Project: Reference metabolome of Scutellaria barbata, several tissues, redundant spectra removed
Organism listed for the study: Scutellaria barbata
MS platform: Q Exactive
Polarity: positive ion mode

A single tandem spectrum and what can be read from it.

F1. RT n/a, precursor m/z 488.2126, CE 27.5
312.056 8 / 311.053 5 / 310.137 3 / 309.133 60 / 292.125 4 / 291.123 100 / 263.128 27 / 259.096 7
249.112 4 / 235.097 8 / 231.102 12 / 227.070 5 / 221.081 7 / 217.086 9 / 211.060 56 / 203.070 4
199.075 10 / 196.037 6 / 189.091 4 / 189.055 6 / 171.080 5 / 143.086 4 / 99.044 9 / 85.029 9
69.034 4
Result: Likely formula C22H30O11 ([M+NH4]+, ion C22H34NO11+). Confidence 0.98.
Annotated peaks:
  85.029: C4H5O2+
  99.044: C5H7O2+
  171.080: C12H11O+
  189.055: C11H9O3+
  189.091: C12H13O2+
  199.075: C13H11O2+
  211.060: C10H11O5+
  217.086: C13H13O3+
  221.081: C12H13O4+
  227.070: C14H11O3+
  231.102: C14H15O3+
  235.097: C13H15O4+
  259.096: C15H15O4+
  263.128: C15H19O4+
  291.123: C16H19O5+ (C6H15NO6 lost)
  309.133: C16H21O6+ (C6H13NO5 lost)
  312.056: C9H14NO11+ (C13H20 lost)
